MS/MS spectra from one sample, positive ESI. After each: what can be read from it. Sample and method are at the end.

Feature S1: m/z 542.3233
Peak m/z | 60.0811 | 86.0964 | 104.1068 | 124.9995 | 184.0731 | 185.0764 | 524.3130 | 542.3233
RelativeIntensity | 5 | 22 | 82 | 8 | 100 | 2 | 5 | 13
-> Main product ions: 184.0731 C5H15NO4P+, 124.9995 C2H6O4P+, 104.1068 C5H14NO+, 86.0964 C5H12N+. Level 3: LPC 20:5 | C28H48NO7P | [M+H]+. Retention time: 7.0 min.

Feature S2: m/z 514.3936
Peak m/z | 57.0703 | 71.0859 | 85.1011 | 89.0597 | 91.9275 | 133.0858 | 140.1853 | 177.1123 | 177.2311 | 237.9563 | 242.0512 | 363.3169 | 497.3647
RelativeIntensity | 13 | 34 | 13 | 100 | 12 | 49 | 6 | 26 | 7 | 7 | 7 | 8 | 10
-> C25H56NO9+; most likely C25H52O9 as [M+NH4]+. No structure assigned. Likely class: Organooxygen compounds. Confidence 0.93. Retention time: 7.2 min.
Ranked candidates for C25H52O9 [M+NH4]+: CCCCCCCCCOCCOCCOCCOCCOCCOCCOCCOCCO, p=0.46; CC(C)CCCCCCOCCOCCOCCOCCOCCOCCOCCOCCO (in silico), p=0.03; not listed, p=0.51

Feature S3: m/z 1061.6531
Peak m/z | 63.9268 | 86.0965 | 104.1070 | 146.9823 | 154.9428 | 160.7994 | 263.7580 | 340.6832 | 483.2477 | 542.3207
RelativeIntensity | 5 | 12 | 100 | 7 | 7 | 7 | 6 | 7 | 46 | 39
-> Fragment formulas: 146.9823 C2H5NaO4P+, 104.1070 C5H14NO+, 86.0965 C5H12N+. Ion formula C52H100N2NaO14P2+; adduct and structure open. Likely class: Glycerophospholipids. Confidence 0.91. Retention time: 7.3 min.

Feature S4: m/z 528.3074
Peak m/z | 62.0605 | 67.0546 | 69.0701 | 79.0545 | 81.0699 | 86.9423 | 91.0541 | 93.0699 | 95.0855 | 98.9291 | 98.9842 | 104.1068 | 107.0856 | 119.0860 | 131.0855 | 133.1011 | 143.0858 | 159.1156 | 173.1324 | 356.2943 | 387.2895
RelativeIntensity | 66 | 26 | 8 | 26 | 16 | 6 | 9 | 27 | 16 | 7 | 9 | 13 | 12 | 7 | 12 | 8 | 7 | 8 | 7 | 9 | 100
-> Peaks explained: 387.2895 C25H39O3+, 62.0605 C2H8NO+. lysophosphatidylethanolamine; LPE 22:5; C27H46NO7P; [M+H]+. Retention time: 7.4 min.

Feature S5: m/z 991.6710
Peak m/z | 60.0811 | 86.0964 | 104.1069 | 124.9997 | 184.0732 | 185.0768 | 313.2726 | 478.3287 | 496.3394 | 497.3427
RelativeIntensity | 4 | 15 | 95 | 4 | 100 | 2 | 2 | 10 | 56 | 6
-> Ion formula C48H101N2O14P2+; adduct and structure open. Likely class: Glycerophospholipids. Confidence 0.98. Retention time: 7.4 min.

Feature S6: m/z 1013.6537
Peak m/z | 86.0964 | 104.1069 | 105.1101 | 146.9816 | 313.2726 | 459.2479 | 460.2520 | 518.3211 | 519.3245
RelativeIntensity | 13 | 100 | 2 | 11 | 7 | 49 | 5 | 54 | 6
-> Main product ions: 518.3211 C24H50NNaO7P+, 313.2726 C19H37O3+, 146.9816 C2H5NaO4P+, 104.1069 C5H14NO+, 86.0964 C5H12N+. Ion formula C48H100N2NaO14P2+; adduct and structure open. Likely class: Glycerophospholipids. Confidence 0.99. Retention time: 7.5 min.

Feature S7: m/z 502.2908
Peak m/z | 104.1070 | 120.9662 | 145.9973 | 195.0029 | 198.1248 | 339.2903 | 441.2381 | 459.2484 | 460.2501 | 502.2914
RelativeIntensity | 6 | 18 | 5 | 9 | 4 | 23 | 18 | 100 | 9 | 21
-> Lipid LPE 18:1 (C23H46NO7P, [M+Na]+), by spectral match. (lysophosphatidylethanolamine). Retention time: 7.6 min.

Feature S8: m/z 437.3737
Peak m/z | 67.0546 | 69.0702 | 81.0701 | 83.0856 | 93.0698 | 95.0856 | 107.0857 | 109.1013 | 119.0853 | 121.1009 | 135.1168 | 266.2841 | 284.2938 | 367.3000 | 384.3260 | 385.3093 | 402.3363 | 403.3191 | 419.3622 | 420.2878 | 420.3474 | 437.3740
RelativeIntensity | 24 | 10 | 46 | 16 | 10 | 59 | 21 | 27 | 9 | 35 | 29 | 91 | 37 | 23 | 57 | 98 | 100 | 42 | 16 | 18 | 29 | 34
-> Main product ions: 402.3363 C26H44NO2+, 384.3260 C26H42NO+, 266.2841 C18H36N+, 95.0856 C7H11+. Level 4: C26H48N2O3 | [M+H]+. Retention time: 7.6 min.

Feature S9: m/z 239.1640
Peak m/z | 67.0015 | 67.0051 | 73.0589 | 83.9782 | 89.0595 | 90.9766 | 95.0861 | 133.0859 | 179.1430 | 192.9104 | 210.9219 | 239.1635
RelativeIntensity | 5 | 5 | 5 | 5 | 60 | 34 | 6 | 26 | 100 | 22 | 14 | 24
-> Ion formula C14H23O3+; adduct and structure open. Confidence 0.91. Retention time: 7.6 min.
Ranked candidates for C14H22O3 [M+H]+: CCC1C(C(=O)OC)CC(=O)C2CCCCC21, p=0.12; CC(=O)OC12CCCCC1(C(C)=O)CCCC2, p=0.06; CC(=O)OC1C(=O)CCC2(C)CCCCC12C, p=0.04; [(4Z,9E)-11-oxododeca-4,9-dien-4-yl] acetate, CCCC(=CCCCC=CC(C)=O)OC(C)=O, p=0.03; not listed, p=0.75

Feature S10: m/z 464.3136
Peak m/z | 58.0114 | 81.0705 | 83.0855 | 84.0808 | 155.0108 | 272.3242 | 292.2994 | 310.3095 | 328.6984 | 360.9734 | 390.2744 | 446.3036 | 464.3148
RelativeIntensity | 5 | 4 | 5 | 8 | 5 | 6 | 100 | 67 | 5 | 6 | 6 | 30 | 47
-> [M+H]+ of LPE O-18:2, C23H46NO6P. Confidence 0.94. Retention time: 7.8 min.

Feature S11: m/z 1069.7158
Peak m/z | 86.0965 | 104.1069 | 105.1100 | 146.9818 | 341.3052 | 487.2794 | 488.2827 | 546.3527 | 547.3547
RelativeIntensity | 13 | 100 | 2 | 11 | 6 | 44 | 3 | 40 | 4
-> Assigned ions: 146.9818 C2H5NaO4P+, 104.1069 C5H14NO+, 86.0965 C5H12N+. Ion formula C52H108N2NaO14P2+; adduct and structure open. Likely class: Glycerophospholipids. Confidence 0.99. Retention time: 8.1 min.

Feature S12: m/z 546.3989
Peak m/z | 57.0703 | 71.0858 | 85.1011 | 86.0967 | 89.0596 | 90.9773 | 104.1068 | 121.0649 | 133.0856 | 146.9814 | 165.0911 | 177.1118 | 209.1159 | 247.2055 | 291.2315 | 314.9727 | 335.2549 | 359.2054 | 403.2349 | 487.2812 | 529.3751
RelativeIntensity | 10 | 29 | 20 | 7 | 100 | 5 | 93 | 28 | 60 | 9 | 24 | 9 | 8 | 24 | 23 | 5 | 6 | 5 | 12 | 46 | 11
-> Ion formula C29H56NO8+; adduct and structure open. Likely class: Phenol ethers. Confidence 1.00. Retention time: 8.2 min.

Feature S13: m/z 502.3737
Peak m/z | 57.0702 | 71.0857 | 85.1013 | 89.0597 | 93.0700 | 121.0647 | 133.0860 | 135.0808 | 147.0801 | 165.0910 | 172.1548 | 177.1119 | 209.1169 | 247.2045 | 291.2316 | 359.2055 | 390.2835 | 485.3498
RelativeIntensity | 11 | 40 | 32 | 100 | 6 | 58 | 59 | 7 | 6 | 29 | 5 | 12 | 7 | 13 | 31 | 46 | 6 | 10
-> Ion formula C27H52NO7+; adduct and structure open. Likely class: Benzene and substituted derivatives. Confidence 1.00. Retention time: 8.2 min.

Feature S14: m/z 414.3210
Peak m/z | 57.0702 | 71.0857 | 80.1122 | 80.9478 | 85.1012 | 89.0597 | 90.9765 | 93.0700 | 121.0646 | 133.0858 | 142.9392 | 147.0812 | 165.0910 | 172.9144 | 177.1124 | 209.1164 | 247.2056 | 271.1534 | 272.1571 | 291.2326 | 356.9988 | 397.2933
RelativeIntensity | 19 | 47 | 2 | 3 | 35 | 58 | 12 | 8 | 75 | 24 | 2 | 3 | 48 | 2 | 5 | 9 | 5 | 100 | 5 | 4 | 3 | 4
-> Assigned ions: 271.1534 C14H23O5+, 165.0910 C10H13O2+, 121.0646 C8H9O+. Ion formula C23H44NO5+; adduct and structure open. Confidence 1.00. Retention time: 8.2 min.

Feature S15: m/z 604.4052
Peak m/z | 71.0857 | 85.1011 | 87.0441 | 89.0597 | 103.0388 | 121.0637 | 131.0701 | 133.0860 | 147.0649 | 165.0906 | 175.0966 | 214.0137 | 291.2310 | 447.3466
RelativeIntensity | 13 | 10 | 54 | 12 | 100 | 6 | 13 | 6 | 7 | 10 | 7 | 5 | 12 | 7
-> C31H58NO10+; most likely C31H54O10 as [M+NH4]+. No structure assigned. Likely class: Phenol ethers. Confidence 0.97. Retention time: 8.4 min.
Ranked candidates for C31H54O10 [M+NH4]+: CCCCCCCCCc1ccc(OCCOCCOCCOCCOCCOCCOCCOCC(=O)O)cc1, p=0.50; CCC(C)CCC(CC)c1ccc(OCCOCCOCCOCCOCCOCCOCCOCC(=O)O)cc1, p=0.07; not listed, p=0.43

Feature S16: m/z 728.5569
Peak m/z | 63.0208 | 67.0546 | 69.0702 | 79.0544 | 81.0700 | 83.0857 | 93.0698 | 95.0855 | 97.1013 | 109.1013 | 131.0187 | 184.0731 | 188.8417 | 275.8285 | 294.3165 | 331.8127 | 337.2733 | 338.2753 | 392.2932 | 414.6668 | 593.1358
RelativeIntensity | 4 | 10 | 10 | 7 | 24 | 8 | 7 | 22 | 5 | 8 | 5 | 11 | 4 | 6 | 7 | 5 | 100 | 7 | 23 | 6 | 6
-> Assigned ions: 337.2733 C21H37O3+, 184.0731 C5H15NO4P+, 95.0855 C7H11+, 81.0700 C6H9+. Ion formula C41H79NO7P+; adduct and structure open. Likely class: Glycerophospholipids. Confidence 0.99. Retention time: 8.5 min.

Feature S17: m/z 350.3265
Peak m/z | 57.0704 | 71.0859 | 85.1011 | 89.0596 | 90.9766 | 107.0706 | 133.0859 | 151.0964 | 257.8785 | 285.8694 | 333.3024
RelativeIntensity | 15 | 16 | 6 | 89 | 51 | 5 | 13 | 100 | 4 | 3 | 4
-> Main product ions: 151.0964 C6H15O4+, 71.0859 C5H11+, 57.0704 C4H9+. C19H44NO4+; most likely C19H40O4 as [M+NH4]+. No structure assigned. Likely class: Organooxygen compounds. Confidence 0.93. Retention time: 8.7 min.
Ranked candidates for C19H40O4 [M+NH4]+: 2-[2-(2-tridecoxyethoxy)ethoxy]ethanol, CCCCCCCCCCCCCOCCOCCOCCO, p=0.50; 2-[2-(2-tridecan-2-yloxyethoxy)ethoxy]ethanol, CCCCCCCCCCCC(C)OCCOCCOCCO, p=0.09; not listed, p=0.41

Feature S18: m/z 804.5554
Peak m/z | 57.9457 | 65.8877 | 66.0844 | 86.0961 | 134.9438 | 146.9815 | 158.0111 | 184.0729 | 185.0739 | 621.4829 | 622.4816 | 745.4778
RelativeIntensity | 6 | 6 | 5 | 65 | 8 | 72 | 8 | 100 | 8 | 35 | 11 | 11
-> Fragments: 745.4778 C41H71NaO8P+, 146.9815 C2H5NaO4P+, 86.0961 C5H12N+. Ion formula C44H80NNaO8P+; adduct and structure open. Likely class: Glycerophospholipids. Confidence 0.96. Retention time: 8.8 min.

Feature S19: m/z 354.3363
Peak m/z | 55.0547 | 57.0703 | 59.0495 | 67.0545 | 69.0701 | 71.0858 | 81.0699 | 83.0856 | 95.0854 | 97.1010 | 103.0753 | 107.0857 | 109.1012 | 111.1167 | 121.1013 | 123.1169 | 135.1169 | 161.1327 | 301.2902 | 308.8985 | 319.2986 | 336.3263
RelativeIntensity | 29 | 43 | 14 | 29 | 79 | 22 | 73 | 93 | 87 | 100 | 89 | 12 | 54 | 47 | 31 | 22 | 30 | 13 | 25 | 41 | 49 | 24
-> Ion formula C22H44NO2+; adduct and structure open. Confidence 1.00. Retention time: 9.2 min.

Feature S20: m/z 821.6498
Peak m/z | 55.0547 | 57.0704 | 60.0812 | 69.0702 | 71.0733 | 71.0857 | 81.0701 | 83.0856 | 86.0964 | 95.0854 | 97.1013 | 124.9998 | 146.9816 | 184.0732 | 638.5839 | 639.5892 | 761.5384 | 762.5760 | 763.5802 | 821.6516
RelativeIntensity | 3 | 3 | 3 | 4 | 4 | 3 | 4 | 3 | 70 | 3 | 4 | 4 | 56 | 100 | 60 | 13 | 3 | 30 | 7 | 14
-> Ion formula C46H91N2NaO6P+; adduct and structure open. Likely class: Sphingolipids. Confidence 0.94. Retention time: 9.6 min.

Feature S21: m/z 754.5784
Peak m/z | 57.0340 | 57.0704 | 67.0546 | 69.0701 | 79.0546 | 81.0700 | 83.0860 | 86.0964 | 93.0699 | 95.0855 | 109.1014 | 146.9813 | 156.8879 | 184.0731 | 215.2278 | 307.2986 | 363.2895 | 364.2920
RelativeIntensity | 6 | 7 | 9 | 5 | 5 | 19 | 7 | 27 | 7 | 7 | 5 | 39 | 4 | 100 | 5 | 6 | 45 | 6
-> Ion formula C43H81NO7P+; adduct and structure open. Likely class: Glycerophospholipids. Confidence 0.97. Retention time: 9.7 min.

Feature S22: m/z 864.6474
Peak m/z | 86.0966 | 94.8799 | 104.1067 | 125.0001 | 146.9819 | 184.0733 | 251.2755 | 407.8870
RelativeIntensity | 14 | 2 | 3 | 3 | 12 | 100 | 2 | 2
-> Fragments: 184.0733 C5H15NO4P+, 86.0966 C5H12N+. C50H91NO8P+; most likely C50H90NO8P as [M+H]+. No structure assigned. Likely class: Glycerophospholipids. Confidence 0.97. Retention time: 9.8 min.

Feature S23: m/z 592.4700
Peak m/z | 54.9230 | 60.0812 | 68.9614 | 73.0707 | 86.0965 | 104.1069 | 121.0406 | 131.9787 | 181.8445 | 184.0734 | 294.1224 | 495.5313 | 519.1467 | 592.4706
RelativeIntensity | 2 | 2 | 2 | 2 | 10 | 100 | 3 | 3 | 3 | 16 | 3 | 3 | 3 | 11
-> Fragment formulas: 184.0734 C5H15NO4P+, 104.1069 C5H14NO+. [M+H]+ of LPC O-24:1, C32H66NO6P. Confidence 0.93. Retention time: 9.8 min.

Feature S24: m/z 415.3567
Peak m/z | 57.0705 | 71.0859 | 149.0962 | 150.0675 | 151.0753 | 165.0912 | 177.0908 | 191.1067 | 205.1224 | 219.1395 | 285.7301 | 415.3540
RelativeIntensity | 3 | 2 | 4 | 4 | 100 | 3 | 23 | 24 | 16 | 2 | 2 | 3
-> Ion formula C28H47O2+; adduct and structure open. Confidence 0.99. Retention time: 11.0 min.

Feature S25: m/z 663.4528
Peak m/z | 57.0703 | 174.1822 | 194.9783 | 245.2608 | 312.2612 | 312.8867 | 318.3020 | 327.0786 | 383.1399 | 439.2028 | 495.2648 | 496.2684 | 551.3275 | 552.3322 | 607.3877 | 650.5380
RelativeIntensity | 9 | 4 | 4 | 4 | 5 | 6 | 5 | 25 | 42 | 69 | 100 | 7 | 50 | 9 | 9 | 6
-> Main product ions: 551.3275 C34H48O4P+, 495.2648 C30H40O4P+, 439.2028 C26H32O4P+, 383.1399 C22H24O4P+. Ion formula C42H64O4P+; adduct and structure open. Likely class: Organic phosphoric acids and derivatives. Confidence 0.95. Retention time: 11.7 min.

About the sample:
Species: Homo sapiens
Acquired on: Q Exactive
This injection: extract: 80% ethanol; material: serum (NIST SRM 1950); method: Luna 1.6 um C18 PS; dose: dilution factor 5
Title: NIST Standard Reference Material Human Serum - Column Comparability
Keywords: GNPS, NIST, Serum, Chromatography
